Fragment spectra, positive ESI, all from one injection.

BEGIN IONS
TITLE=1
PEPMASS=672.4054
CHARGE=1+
185.078 100
628.412 28 C37H51FN7O+ loss of CO2
230.078 28 C9H8N7O+
186.083 23
672.404 23
629.414 13
610.404 10 C37H49FN7+ loss of CH2O3
481.283 10 C32H37N2O2+ loss of C6H14FN5O
229.071 9
630.426 8
592.392 6
654.395 6 C38H49FN7O2+ loss of H2O
184.055 6 C12H7FN+
612.385 5 C36H47FN7O+ loss of C2H4O2
576.392 5 C34H50N5O3+ loss of C4HFN2
187.076 5
231.080 5
558.383 5
497.286 5
220.089 5 C11H11FN3O+
END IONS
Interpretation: Best formula C38H50FN7O3 as [M+H]+; not identified further. Eluted at 4.4 min.

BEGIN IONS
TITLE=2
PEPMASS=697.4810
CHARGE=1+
599.503 100 C39H67O4+ loss of H3PO4
600.504 56
337.264 21
263.222 20 C14H31O4+
597.484 15
95.055 13
109.073 12
575.497 12
123.089 11
601.507 10
598.487 8
137.106 8
576.510 7
695.464 7
161.110 6
149.109 6
121.076 6
133.072 6
107.057 6
81.040 6
154.990 5 C6H4O3P+
264.225 5
245.208 5
END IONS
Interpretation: Ion C39H70O8P+, likely [M+H]+ of C39H69O8P; structure open. Eluted at 6.7 min.

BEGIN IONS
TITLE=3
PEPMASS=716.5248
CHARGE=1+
575.502 100 C37H67O4+ loss of C2H8NO4P
599.502 47
577.515 43
576.505 42
621.485 40 C34H70O7P+ loss of C5H5NO
600.503 14
622.489 13
263.221 12 C14H31O4+
578.521 11
239.221 7
120.939 6
95.055 6
337.261 6
109.073 6
601.512 5
573.488 5 C37H65O4+ loss of C2H10NO4P
123.090 5
306.264 5 C16H36NO4+
579.529 4
121.075 4
END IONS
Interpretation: phosphatidylethanolamine; PE 34:2; C39H74NO8P; [M+H]+. Eluted at 6.8 min.

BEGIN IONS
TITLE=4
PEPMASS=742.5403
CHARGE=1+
601.518 100 C39H69O4+ loss of C2H8NO4P
603.533 53 C39H71O4+ loss of C2H6NO4P
602.522 44
739.524 22
599.497 16
604.537 16
605.547 15
163.985 15
598.488 15
265.236 10
576.512 8
461.200 8
600.504 7
263.222 7 C14H31O4+
740.533 7
696.470 7
337.264 6
194.982 6
109.072 6
597.485 6
120.939 6
739.626 6
95.056 5
308.282 5
306.266 5
339.278 5
149.106 5
END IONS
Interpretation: phosphatidylethanolamine; PE 36:3; C41H76NO8P; [M+H]+. Eluted at 6.9 min.

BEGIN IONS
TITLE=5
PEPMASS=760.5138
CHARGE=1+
184.052 100
575.501 39 C37H67O4+ loss of C3H8NO6P
599.502 21 C39H67O4+ loss of CH8NO6P
576.506 15
600.504 8
758.572 7
603.535 7 C39H71O4+ loss of CH4NO6P
601.516 7 C39H69O4+ loss of CH6NO6P
185.055 6
263.223 5 C14H31O4+
END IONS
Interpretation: phosphatidylserine; PS 34:2; C40H74NO10P; [M+H]+. Eluted at 7.4 min.

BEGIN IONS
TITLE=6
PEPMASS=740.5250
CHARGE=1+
599.503 100 C39H67O4+ loss of C2H8NO4P
600.505 49
461.199 31
263.222 10 C14H31O4+
601.509 10
462.200 7
306.267 6
337.265 5
142.923 5
124.911 4
123.090 4
END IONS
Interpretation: Level 3: PE 36:4 | C41H74NO8P | [M+H]+. Eluted at 9.0 min.

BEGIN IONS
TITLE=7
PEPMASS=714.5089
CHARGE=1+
599.503 100
621.484 93 C34H70O7P+ loss of C5H3NO
573.484 64
574.489 23
600.506 18
120.939 17
317.197 15
263.221 15 C14H31O4+
575.496 9
95.055 8
622.488 7
123.089 7
337.262 6
137.106 6
601.510 5
133.076 4
457.230 4
81.037 4
439.217 4
END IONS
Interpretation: Lipid: PE 34:3 (C39H72NO8P, [M+H]+). Eluted at 9.0 min.

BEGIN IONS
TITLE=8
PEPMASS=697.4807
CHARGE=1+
599.503 100 C39H67O4+ loss of H3PO4
600.506 56
263.222 20 C14H31O4+
337.263 18
601.508 18
95.056 14
163.125 9
245.212 7 C14H29O3+
338.269 7
123.090 7
93.039 6
175.129 5
109.074 5
121.073 5
110.079 5
81.036 4
597.491 4 C39H65O4+ loss of H5O4P
184.052 4
154.987 4
END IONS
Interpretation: Ion C39H70O8P+, likely [M+H]+ of C39H69O8P; structure open. Eluted at 9.3 min.

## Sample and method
Source: Chlorophyllum brunneum
MS platform: impact HD
Study design: Wild mushroom fruiting bodies collected at a regional mushroom festival were profiled by untargeted LC-MS/MS to catalogue their metabolites. Samples are many different species with no treatment groups; blanks and QC runs are included.
Sample: extract: methanol; material: mushroom fruiting body tissue; setting: wild collected, mushroom festival, rural
Title: Mount Pisgah Mushrooms 2019 Samples
